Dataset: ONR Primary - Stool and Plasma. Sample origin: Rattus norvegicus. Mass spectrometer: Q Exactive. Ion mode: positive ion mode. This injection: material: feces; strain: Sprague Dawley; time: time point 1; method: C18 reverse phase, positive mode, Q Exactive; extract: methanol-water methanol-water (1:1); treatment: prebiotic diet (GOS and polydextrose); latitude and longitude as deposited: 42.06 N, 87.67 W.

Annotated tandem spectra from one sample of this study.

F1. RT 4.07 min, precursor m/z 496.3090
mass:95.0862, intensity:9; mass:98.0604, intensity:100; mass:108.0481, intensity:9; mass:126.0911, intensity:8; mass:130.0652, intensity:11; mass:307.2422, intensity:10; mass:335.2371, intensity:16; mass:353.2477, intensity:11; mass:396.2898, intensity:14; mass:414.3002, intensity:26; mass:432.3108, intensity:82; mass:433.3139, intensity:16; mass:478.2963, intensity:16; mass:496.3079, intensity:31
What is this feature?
C27H46NO5S+; most likely C27H45NO5S as [M+H]+. No structure assigned. Likely class: Steroids and steroid derivatives. Estimated probability 0.91.
Peaks:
  95.0862 = C7H11+
  98.0604 = C5H8NO+
  108.0481 = C3H10NOS+
  126.0911 = C7H12NO+
  130.0652 = C9H8N+
  335.2371 = C24H31O+
  353.2477 = C24H33O2+
  396.2898 = C26H38NO2+
  414.3002 = C26H40NO3+ (CH6O2S lost)
  432.3108 = C26H42NO4+ (CH4OS lost)
  496.3079 = C27H46NO5S+ (precursor)
Ranked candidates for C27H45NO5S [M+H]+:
  CC(CCC(=O)NCCS(C)=O)C1CCC2C3C(O)CC4CC(O)CCC4(C)C3CC(=O)C12C (in silico), p=0.14
  none of these, p=0.86

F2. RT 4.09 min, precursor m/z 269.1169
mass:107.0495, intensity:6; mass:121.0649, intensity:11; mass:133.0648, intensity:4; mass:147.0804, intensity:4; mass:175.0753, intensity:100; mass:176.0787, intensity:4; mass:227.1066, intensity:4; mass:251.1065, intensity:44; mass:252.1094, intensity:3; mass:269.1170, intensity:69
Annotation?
Composition C17H17O3+; not identified further. Estimated probability 1.00.
Peaks:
  107.0495 = C7H7O+
  121.0649 = C8H9O+
  175.0753 = C11H11O2+ (C6H6O lost)
  251.1065 = C17H15O2+ (H2O lost)
  269.1170 = C17H17O3+ (precursor)

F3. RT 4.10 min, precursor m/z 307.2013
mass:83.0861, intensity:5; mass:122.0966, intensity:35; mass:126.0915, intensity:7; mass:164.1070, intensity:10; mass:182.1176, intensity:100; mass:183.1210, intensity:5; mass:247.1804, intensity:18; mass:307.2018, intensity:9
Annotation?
Best ion formula, uncertain: C17H27N2O3+. Estimated probability 0.51.
Peaks:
  83.0861 = C6H11+
  122.0966 = C8H12N+
  126.0915 = C7H12NO+
  164.1070 = C10H14NO+
  182.1176 = C10H16NO2+
  247.1804 = C15H23N2O+ (C2H4O2 lost)
  307.2018 = C17H27N2O3+ (precursor)

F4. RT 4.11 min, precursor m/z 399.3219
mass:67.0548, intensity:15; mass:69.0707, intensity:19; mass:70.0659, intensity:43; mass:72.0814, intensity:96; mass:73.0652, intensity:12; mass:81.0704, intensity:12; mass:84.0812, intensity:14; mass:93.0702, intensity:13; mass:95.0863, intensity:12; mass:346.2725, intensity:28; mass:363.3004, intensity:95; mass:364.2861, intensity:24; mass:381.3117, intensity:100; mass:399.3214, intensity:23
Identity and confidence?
C22H43N2O4+; most likely C22H42N2O4 as [M+H]+. No structure assigned. Estimated probability 0.89.
Peaks:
  67.0548 = C5H7+
  69.0707 = C5H9+
  70.0659 = C4H8N+
  72.0814 = C4H10N+
  73.0652 = C4H9O+
  81.0704 = C6H9+
  84.0812 = C5H10N+
  93.0702 = C7H9+
  95.0863 = C7H11+
  363.3004 = C22H39N2O2+ (2 H2O lost)
  364.2861 = C22H38NO3+ (H2O + NH3 lost)
  381.3117 = C22H41N2O3+ (H2O lost)
  399.3214 = C22H43N2O4+ (precursor)

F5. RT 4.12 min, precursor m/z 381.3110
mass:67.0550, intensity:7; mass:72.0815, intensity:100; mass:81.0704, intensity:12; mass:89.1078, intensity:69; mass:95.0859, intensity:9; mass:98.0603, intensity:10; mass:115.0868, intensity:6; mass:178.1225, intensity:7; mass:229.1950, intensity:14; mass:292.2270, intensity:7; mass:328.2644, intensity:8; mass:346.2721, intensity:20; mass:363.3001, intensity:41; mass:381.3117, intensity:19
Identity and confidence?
Composition C22H41N2O3+; not identified further. Estimated probability 1.00.
Peaks:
  67.0550 = C5H7+
  72.0815 = C4H10N+
  81.0704 = C6H9+
  89.1078 = C4H13N2+
  95.0859 = C7H11+
  98.0603 = C5H8NO+
  115.0868 = C5H11N2O+
  178.1225 = C11H16NO+
  292.2270 = C18H30NO2+ (C4H11NO lost)
  328.2644 = C22H34NO+ (2 H2O + NH3 lost)
  363.3001 = C22H39N2O2+ (H2O lost)
  381.3117 = C22H41N2O3+ (precursor)

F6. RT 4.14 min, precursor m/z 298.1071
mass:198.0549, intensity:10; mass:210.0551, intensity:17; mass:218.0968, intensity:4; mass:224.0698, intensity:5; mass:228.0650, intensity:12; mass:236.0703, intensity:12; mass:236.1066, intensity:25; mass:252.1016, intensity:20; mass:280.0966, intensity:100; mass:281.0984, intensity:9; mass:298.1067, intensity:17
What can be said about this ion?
C17H16NO4+; most likely C17H15NO4 as [M+H]+. No structure assigned. Likely class: Isoquinolines and derivatives. Estimated probability 0.99.
Peaks:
  198.0549 = C12H8NO2+
  210.0551 = C13H8NO2+ (C4H8O2 lost)
  218.0968 = C16H12N+ (CH4O4 lost)
  228.0650 = C13H10NO3+ (C4H6O lost)
  236.0703 = C15H10NO2+ (C2H6O2 lost)
  236.1066 = C16H14NO+ (CH2O3 lost)
  252.1016 = C16H14NO2+ (CH2O2 lost)
  280.0966 = C17H14NO3+ (H2O lost)
  298.1067 = C17H16NO4+ (precursor)
Ranked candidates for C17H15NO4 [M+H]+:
  O=C(O)CCCCN1C(=O)c2cccc3cccc(c23)C1=O (in silico), p=0.20
  none of these, p=0.80

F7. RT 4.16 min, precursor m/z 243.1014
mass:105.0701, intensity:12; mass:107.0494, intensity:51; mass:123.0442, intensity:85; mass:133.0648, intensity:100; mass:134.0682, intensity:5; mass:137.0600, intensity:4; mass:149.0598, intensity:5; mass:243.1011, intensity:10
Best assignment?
Level 2: Equol | C15H14O3 | [M+H]+ | c1(C2COc3cc(O)ccc3C2)ccc(O)cc1. (Phenylpropanoids and polyketides > Isoflavonoids).
Peaks:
  105.0701 = C8H9+
  107.0494 = C7H7O+ hydroxybenzyl
  123.0442 = C7H7O2+
  133.0648 = C9H9O+
  137.0600 = C8H9O2+
  149.0598 = C9H9O2+ (C6H6O lost)
  243.1011 = C15H15O3+ (precursor)

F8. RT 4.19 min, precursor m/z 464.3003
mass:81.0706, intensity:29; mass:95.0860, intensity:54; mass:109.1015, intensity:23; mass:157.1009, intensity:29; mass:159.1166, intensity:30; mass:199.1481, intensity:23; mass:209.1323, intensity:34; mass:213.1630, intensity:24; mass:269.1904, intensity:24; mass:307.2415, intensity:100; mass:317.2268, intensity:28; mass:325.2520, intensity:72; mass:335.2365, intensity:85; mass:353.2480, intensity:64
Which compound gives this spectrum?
C26H42NO6+; most likely C26H41NO6 as [M+H]+. No structure assigned. Likely class: Steroids and steroid derivatives. Estimated probability 0.97.
Peaks:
  81.0706 = C6H9+
  95.0860 = C7H11+
  109.1015 = C8H13+
  157.1009 = C12H13+
  159.1166 = C12H15+
  199.1481 = C15H19+
  209.1323 = C16H17+
  269.1904 = C19H25O+
  307.2415 = C23H31+
  317.2268 = C24H29+
  325.2520 = C23H33O+
  335.2365 = C24H31O+
  353.2480 = C24H33O2+
Ranked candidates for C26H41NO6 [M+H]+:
  CC(=CCC(=O)NCC(=O)O)C1CCC2C3C(O)C(O)C4CC(O)CCC4(C)C3CCC12C (in silico), p=0.11
  none of these, p=0.89

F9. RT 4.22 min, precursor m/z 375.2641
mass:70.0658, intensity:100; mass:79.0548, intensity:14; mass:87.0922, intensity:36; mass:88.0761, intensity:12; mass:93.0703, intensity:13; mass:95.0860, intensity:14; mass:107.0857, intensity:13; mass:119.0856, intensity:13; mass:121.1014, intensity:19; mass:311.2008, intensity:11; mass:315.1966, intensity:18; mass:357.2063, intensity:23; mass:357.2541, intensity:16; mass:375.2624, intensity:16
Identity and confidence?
Best ion formula, uncertain: C22H35N2O3+. Another ion of the same compound would help confirm this. Estimated probability 0.59.
Peaks:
  70.0658 = C4H8N+
  79.0548 = C6H7+
  87.0922 = C4H11N2+
  88.0761 = C4H10NO+
  93.0703 = C7H9+
  95.0860 = C7H11+
  107.0857 = C8H11+
  119.0856 = C9H11+
  121.1014 = C9H13+
  311.2008 = C21H27O2+ (CH8N2O lost)
  315.1966 = C20H27O3+ (C2H8N2 lost)
  357.2541 = C22H33N2O2+ (H2O lost)
  375.2624 = C22H35N2O3+ (precursor)

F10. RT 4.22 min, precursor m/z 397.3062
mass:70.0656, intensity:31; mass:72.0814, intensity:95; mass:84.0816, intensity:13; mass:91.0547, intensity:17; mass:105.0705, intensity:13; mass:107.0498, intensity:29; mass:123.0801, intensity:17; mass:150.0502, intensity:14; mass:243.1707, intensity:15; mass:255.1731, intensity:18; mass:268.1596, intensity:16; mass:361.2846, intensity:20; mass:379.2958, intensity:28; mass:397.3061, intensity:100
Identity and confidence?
Best ion formula, uncertain: C22H41N2O4+. Estimated probability 0.88.
Peaks:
  70.0656 = C4H8N+
  72.0814 = C4H10N+
  84.0816 = C5H10N+
  91.0547 = C7H7+
  105.0705 = C8H9+
  107.0498 = C7H7O+
  123.0801 = C8H11O+
  243.1707 = C12H23N2O3+
  361.2846 = C22H37N2O2+ (2 H2O lost)
  379.2958 = C22H39N2O3+ (H2O lost)
  397.3061 = C22H41N2O4+ (precursor)

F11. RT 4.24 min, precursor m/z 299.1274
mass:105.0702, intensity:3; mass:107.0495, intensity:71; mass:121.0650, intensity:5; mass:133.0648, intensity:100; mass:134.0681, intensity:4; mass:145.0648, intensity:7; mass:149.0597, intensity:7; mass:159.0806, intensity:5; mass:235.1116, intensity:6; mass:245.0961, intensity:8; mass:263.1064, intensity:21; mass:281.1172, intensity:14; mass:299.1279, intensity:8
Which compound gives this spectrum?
Putatively Enterolactone (C18H18O4, [M+H]+): O=C1OCC(Cc2cccc(O)c2)C1Cc1cccc(O)c1. Class: Lignans, neolignans and related compounds / Furanoid lignans.
Peaks:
  105.0702 = C8H9+
  107.0495 = C7H7O+
  121.0650 = C8H9O+
  133.0648 = C9H9O+
  145.0648 = C10H9O+
  149.0597 = C9H9O2+
  159.0806 = C11H11O+
  235.1116 = C17H15O+ (CH2O2 + H2O lost)
  245.0961 = C18H13O+ (3 H2O lost)
  263.1064 = C18H15O2+ (2 H2O lost)
  281.1172 = C18H17O3+ (H2O lost)
  299.1279 = C18H19O4+ (precursor)

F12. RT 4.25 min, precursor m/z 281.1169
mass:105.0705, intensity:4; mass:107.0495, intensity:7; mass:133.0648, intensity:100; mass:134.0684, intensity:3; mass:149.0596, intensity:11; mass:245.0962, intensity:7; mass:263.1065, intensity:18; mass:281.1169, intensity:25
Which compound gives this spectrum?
Composition C18H17O3+; not identified further. Likely class: Furanoid lignans. Estimated probability 0.98.
Peaks:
  107.0495 = C7H7O+
  133.0648 = C9H9O+
  149.0596 = C9H9O2+
  245.0962 = C18H13O+ (2 H2O lost)
  263.1065 = C18H15O2+ (H2O lost)
  281.1169 = C18H17O3+ (precursor)
Ranked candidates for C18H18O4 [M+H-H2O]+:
  Enterolactone, O=C1OCC(Cc2cccc(O)c2)C1Cc1cccc(O)c1, p=0.30
  none of these, p=0.70
